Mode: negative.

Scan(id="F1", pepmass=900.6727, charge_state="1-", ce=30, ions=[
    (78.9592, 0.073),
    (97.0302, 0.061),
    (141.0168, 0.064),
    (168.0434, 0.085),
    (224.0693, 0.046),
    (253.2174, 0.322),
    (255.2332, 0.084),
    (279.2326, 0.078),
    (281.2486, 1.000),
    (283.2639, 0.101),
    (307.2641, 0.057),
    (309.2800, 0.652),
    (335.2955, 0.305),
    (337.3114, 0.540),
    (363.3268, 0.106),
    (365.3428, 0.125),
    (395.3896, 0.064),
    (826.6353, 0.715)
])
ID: Fragments are those of a phosphatidylcholine. Mass fits PC 40:2, C48H92NO8P, as [M+CH3COO]-. Sum composition; the individual chains are not resolved. Eluted at 14.6 min.
Peak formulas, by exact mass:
  826.6353 C47H89NO8P- (C3H6O2 lost)
  395.3896 C26H51O2-
  365.3428 C24H45O2-
  363.3268 C24H43O2-
  337.3114 C22H41O2-
  335.2955 C22H39O2-
  309.2800 C20H37O2-
  307.2641 C20H35O2-
  283.2639 C18H35O2-
  281.2486 C18H33O2-
  279.2326 C18H31O2-
  255.2332 C16H31O2-
  253.2174 C16H29O2-
  224.0693 C7H15NO5P-
  168.0434 C4H11NO4P-
  97.0302 C5H5O2-
  78.9592 O3P-

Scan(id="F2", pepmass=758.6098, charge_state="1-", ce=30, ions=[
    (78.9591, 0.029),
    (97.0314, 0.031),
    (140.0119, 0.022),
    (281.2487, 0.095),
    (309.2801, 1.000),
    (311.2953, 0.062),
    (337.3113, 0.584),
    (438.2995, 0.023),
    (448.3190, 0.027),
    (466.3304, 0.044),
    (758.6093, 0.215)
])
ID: Composition C43H85NO7P-; not identified further. Likely class: Glycerophospholipids. (p = 1.00). Eluted at 14.6 min.
Peak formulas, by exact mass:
  758.6093 C43H85NO7P- precursor
  466.3304 C23H49NO6P-
  337.3113 C22H41O2-
  311.2953 C20H39O2-
  309.2801 C20H37O2-
  281.2487 C18H33O2-

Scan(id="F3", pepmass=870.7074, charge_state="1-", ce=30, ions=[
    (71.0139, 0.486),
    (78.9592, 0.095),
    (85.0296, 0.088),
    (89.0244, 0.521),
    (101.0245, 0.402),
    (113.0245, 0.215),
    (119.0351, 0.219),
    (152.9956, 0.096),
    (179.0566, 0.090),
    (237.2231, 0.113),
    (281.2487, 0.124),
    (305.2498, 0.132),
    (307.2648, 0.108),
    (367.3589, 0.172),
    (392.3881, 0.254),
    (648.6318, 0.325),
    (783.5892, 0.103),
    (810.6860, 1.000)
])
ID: Lipid HexCer 42:1;O2 (C48H93NO8, [M+CH3COO]-); chains and positions are not fixed. (p = 0.95). Eluted at 14.6 min.
Peak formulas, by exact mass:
  810.6860 C48H92NO8- (C2H4O2 lost)
  648.6318 C42H82NO3-
  392.3881 C26H50NO-
  367.3589 C24H47O2-
  307.2648 C20H35O2-
  305.2498 C20H33O2-
  281.2487 C18H33O2-
  237.2231 C16H29O-
  179.0566 C6H11O6-
  119.0351 C4H7O4-
  113.0245 C5H5O3-
  101.0245 C4H5O3-
  89.0244 C3H5O3-
  85.0296 C4H5O2-
  71.0139 C3H3O2-

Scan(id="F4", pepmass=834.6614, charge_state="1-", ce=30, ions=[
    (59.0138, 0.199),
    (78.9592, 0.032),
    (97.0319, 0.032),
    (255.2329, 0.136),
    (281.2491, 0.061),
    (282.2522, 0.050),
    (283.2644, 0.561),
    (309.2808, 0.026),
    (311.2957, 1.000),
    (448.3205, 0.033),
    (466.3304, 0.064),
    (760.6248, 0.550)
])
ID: Lipid PC O-36:0 (C44H90NO7P, [M+CH3COO]-); chains and positions are not fixed. (p = 0.94). Eluted at 14.7 min.
Peak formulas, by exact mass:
  760.6248 C43H87NO7P- (C3H6O2 lost)
  466.3304 C23H49NO6P-
  311.2957 C20H39O2-
  283.2644 C18H35O2-
  281.2491 C18H33O2-
  255.2329 C16H31O2-
  59.0138 C2H3O2-

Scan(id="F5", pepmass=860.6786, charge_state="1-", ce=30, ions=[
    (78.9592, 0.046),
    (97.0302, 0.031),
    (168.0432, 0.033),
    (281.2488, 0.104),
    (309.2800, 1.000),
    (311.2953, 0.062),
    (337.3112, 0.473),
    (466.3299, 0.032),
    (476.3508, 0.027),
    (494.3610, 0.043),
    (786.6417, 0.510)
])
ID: Ion C48H95NO9P-, likely [M+CH3COO]- of C46H92NO7P; structure open. Likely class: Glycerophospholipids. (p = 0.96). Eluted at 14.7 min.
Peak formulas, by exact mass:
  494.3610 C25H53NO6P-
  337.3112 C22H41O2-
  311.2953 C20H39O2-
  309.2800 C20H37O2-
  281.2488 C18H33O2-
  78.9592 O3P-

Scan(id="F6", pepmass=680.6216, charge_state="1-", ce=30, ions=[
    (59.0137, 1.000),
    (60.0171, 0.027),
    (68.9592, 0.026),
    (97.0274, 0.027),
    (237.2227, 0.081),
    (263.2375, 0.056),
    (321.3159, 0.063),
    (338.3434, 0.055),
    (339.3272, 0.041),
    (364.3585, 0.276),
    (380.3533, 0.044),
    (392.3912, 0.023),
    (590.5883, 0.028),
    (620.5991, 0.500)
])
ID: Composition C42H82NO5-; not identified further. Likely class: Sphingolipids. (p = 1.00). Eluted at 14.7 min.
Peak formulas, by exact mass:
  620.5991 C40H78NO3- (C2H4O2 lost)
  380.3533 C24H46NO2-
  364.3585 C24H46NO-
  339.3272 C22H43O2-
  338.3434 C22H44NO-
  321.3159 C22H41O-
  263.2375 C18H31O-
  237.2227 C16H29O-
  59.0137 C2H3O2-

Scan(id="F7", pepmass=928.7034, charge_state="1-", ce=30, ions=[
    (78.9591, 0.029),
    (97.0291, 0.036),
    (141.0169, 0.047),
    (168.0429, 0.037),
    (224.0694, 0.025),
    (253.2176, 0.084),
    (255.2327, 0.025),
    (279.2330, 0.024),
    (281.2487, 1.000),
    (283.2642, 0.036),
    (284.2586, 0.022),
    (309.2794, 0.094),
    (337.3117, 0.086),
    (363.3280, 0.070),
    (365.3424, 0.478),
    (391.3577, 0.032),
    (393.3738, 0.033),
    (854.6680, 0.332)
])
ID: Fragments are those of a phosphatidylcholine. Mass fits PC 18:1_24:1, C50H96NO8P, as [M+CH3COO]-. Eluted at 14.7 min.
Peak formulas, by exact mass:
  365.3424 C24H45O2-
  363.3280 C24H43O2-
  337.3117 C22H41O2-
  309.2794 C20H37O2-
  281.2487 C18H33O2-
  253.2176 C16H29O2-

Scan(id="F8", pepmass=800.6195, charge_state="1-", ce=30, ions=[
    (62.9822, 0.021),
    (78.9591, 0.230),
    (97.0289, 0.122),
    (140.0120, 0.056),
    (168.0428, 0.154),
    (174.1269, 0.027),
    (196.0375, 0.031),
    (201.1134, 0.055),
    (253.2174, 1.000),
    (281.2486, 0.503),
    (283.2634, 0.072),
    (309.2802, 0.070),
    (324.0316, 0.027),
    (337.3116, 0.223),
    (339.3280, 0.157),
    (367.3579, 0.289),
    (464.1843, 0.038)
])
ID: phosphatidylethanolamine; PE 40:1; C45H88NO8P; [M-H]-. Sum composition; the individual chains are not resolved. Eluted at 14.8 min.
Peak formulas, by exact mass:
  367.3579 C24H47O2-
  339.3280 C22H43O2-
  337.3116 C22H41O2-
  309.2802 C20H37O2-
  283.2634 C18H35O2-
  281.2486 C18H33O2-
  253.2174 C16H29O2-
  201.1134 C10H17O4-
  168.0428 C4H11NO4P-
  140.0120 C2H7NO4P-
  97.0289 C5H5O2-
  78.9591 O3P-

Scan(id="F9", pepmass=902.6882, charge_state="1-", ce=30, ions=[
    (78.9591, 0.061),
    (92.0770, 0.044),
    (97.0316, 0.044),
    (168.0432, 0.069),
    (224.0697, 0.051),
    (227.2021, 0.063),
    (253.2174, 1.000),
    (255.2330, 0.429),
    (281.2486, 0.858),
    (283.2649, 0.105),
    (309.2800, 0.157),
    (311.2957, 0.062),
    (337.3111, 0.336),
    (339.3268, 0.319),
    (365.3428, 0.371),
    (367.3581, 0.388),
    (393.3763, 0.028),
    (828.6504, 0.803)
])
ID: [M+CH3COO]- of PC 40:1, C48H94NO8P (rule-based lipid annotation). Eluted at 14.8 min.
Peak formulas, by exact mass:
  828.6504 C47H91NO8P- (C3H6O2 lost)
  367.3581 C24H47O2-
  365.3428 C24H45O2-
  339.3268 C22H43O2-
  337.3111 C22H41O2-
  311.2957 C20H39O2-
  309.2800 C20H37O2-
  283.2649 C18H35O2-
  281.2486 C18H33O2-
  255.2330 C16H31O2-
  253.2174 C16H29O2-
  227.2021 C14H27O2-
  224.0697 C7H15NO5P-
  168.0432 C4H11NO4P-
  78.9591 O3P-

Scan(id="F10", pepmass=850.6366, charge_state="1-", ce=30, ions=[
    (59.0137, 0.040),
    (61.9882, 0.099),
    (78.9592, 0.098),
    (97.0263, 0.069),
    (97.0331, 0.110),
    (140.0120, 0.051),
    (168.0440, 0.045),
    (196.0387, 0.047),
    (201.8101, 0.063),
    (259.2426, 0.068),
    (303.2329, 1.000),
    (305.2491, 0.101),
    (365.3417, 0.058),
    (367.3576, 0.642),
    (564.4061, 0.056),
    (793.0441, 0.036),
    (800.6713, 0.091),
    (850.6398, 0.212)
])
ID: phosphatidylethanolamine; PE 20:4_24:0; C49H90NO8P; [M-H]-. Eluted at 14.8 min.
Peak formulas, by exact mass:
  850.6398 C49H89NO8P- precursor
  564.4061 C29H59NO7P-
  367.3576 C24H47O2-
  365.3417 C24H45O2-
  305.2491 C20H33O2-
  303.2329 C20H31O2-
  259.2426 C19H31-
  196.0387 C5H11NO5P-
  168.0440 C4H11NO4P-
  140.0120 C2H7NO4P-
  78.9592 O3P-

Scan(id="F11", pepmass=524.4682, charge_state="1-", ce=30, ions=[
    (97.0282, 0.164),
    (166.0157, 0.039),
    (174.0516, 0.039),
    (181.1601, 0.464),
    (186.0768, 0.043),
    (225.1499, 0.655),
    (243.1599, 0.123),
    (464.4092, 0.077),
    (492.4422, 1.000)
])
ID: Tentative composition C32H62NO4-. (p = 0.71). Eluted at 14.8 min.
Peak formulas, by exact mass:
  492.4422 C31H58NO3- (CH4O lost)
  464.4092 C29H54NO3- (C3H8O lost)
  243.1599 C13H23O4-
  225.1499 C13H21O3-
  186.0768 C8H12NO4-
  181.1601 C12H21O-

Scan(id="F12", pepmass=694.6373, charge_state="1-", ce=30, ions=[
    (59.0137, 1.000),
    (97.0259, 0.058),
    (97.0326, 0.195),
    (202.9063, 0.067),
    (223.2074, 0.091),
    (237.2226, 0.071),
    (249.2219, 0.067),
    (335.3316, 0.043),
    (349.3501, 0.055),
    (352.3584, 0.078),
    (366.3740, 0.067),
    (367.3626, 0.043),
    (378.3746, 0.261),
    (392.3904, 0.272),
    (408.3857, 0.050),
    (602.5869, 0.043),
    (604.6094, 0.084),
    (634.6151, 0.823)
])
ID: Composition C43H84NO5-; not identified further. Likely class: Sphingolipids. (p = 1.00). Eluted at 14.9 min.
Peak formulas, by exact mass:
  634.6151 C41H80NO3- (C2H4O2 lost)
  602.5869 C40H76NO2- (C3H8O3 lost)
  408.3857 C26H50NO2-
  392.3904 C26H50NO-
  378.3746 C25H48NO-
  366.3740 C24H48NO-
  352.3584 C23H46NO-
  349.3501 C24H45O-
  335.3316 C23H43O-
  249.2219 C17H29O-
  237.2226 C16H29O-
  223.2074 C15H27O-
  59.0137 C2H3O2-

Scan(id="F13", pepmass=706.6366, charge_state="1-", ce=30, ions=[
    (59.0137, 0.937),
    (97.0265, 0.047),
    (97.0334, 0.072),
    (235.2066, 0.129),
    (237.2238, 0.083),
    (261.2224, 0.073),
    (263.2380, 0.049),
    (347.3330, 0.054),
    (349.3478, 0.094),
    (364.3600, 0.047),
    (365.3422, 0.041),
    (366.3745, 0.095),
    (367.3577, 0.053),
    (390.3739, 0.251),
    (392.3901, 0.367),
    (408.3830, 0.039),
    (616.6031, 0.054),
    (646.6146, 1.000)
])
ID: Composition C44H84NO5-; not identified further. Likely class: Sphingolipids. (p = 0.99). Eluted at 14.9 min.
Peak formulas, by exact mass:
  646.6146 C42H80NO3- (C2H4O2 lost)
  616.6031 C41H78NO2- (C3H6O3 lost)
  392.3901 C26H50NO-
  390.3739 C26H48NO-
  367.3577 C24H47O2-
  366.3745 C24H48NO-
  365.3422 C24H45O2-
  364.3600 C24H46NO-
  349.3478 C24H45O-
  347.3330 C24H43O-
  263.2380 C18H31O-
  261.2224 C18H29O-
  237.2238 C16H29O-
  235.2066 C16H27O-
  59.0137 C2H3O2-

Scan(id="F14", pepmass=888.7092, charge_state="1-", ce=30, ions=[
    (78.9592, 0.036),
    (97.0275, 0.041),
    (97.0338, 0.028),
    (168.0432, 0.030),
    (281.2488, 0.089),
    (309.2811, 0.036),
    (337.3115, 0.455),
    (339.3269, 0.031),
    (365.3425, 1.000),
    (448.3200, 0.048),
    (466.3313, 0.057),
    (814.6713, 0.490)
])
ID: Composition C50H99NO9P-; not identified further. Likely class: Glycerophospholipids. (p = 0.98). Eluted at 14.9 min.
Peak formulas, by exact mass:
  814.6713 C47H93NO7P- (C3H6O2 lost)
  365.3425 C24H45O2-
  337.3115 C22H41O2-
  281.2488 C18H33O2-

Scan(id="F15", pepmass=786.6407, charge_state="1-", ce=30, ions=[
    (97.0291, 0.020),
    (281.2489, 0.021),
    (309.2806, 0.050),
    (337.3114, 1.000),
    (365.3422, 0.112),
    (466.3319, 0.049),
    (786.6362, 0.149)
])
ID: Ion C45H89NO7P-, likely [M-H]- of C45H90NO7P; structure open. Likely class: Glycerophospholipids. (p = 0.92). Eluted at 14.9 min.
Peak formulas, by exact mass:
  786.6362 C45H89NO7P- precursor
  466.3319 C23H49NO6P-
  365.3422 C24H45O2-
  337.3114 C22H41O2-
  309.2806 C20H37O2-

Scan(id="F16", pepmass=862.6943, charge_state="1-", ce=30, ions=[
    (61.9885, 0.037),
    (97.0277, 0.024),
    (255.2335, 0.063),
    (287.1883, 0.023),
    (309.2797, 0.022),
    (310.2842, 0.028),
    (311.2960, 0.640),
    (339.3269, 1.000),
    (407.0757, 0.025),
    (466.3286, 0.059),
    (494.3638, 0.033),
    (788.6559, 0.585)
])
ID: Ion C48H97NO9P-, likely [M+CH3COO]- of C46H94NO7P; structure open. Likely class: Glycerophospholipids. (p = 0.94). Eluted at 14.9 min.
Peak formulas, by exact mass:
  788.6559 C45H91NO7P- (C3H6O2 lost)
  466.3286 C23H49NO6P-
  339.3269 C22H43O2-
  311.2960 C20H39O2-
  255.2335 C16H31O2-

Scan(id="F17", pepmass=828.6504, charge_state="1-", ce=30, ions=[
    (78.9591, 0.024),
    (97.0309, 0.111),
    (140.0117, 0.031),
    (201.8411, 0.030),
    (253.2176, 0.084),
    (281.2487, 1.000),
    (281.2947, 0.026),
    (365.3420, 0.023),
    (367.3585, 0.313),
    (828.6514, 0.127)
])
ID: Head-group and chain ions give phosphatidylethanolamine: PE 18:1_24:0, C47H92NO8P, [M-H]-. Eluted at 15.0 min.
Peak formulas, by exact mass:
  828.6514 C47H91NO8P- precursor
  367.3585 C24H47O2-
  281.2487 C18H33O2-
  253.2176 C16H29O2-

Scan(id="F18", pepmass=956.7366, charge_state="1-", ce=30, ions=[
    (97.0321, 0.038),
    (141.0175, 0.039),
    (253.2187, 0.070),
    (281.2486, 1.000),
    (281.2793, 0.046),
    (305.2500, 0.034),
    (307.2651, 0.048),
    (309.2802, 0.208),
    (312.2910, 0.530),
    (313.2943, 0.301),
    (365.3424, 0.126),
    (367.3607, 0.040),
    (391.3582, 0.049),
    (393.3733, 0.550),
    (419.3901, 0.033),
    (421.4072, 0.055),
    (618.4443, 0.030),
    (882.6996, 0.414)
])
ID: Head-group and chain ions give phosphatidylcholine: PC 18:1_26:1, C52H100NO8P, [M+CH3COO]-. Eluted at 15.0 min.
Peak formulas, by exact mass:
  421.4072 C28H53O2-
  393.3733 C26H49O2-
  391.3582 C26H47O2-
  367.3607 C24H47O2-
  365.3424 C24H45O2-
  312.2910 C19H38NO2-
  309.2802 C20H37O2-
  307.2651 C20H35O2-
  281.2486 C18H33O2-
  253.2187 C16H29O2-

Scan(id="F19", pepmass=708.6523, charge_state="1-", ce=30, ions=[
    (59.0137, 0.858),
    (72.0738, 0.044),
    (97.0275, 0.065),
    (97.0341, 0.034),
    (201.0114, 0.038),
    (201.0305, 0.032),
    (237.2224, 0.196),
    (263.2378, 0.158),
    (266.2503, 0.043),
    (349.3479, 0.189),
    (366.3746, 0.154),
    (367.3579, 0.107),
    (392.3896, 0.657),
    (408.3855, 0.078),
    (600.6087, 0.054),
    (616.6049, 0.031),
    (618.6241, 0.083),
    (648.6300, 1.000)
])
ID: Composition C44H86NO5-; not identified further. Likely class: Sphingolipids. (p = 1.00). Eluted at 15.1 min.
Peak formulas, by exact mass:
  648.6300 C42H82NO3- (C2H4O2 lost)
  618.6241 C41H80NO2- (C3H6O3 lost)
  600.6087 C41H78NO- (C3H8O4 lost)
  408.3855 C26H50NO2-
  392.3896 C26H50NO-
  367.3579 C24H47O2-
  366.3746 C24H48NO-
  349.3479 C24H45O-
  266.2503 C17H32NO-
  263.2378 C18H31O-
  237.2224 C16H29O-
  59.0137 C2H3O2-

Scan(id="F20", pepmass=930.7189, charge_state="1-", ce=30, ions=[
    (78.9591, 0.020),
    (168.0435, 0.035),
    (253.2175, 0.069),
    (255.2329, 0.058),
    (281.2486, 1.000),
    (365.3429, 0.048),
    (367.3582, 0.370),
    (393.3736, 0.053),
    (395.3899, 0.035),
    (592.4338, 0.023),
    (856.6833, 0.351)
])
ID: Fragments are those of a phosphatidylcholine. Mass fits PC 18:1_24:0, C50H98NO8P, as [M+CH3COO]-. Eluted at 15.1 min.
Peak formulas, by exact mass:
  393.3736 C26H49O2-
  367.3582 C24H47O2-
  365.3429 C24H45O2-
  281.2486 C18H33O2-
  255.2329 C16H31O2-
  253.2175 C16H29O2-

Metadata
Source: Mus musculus
Mass spectrometer: Thermo Q Exactive Plus Orbitrap
Preparation in this study: Cell pellets extracted with methyl-tert-butyl ether in HCl/methanol with SPLASH lipid standards; organic phase dried. Reversed-phase C18 LC (Vanquish Horizon), Q Exactive Plus, positive and negative modes, ddMS2.
Time: 48 hours after transfection
Material: Neuro2A cells
Strain: N2A Piezo1 knockout cell line
Method: negative ionization, reversed phase lipidomics
This injection: chromatography: Reversed phase; Agilent InfinityLab Poroshell 120 EC-C18 (100 x 3mm,2.7um)
Project: Analysis of lipid profiles of N2A-Pz1-KO cells expressing tdTOMATO-vector (mock), TMEM120A, or TMEM120B
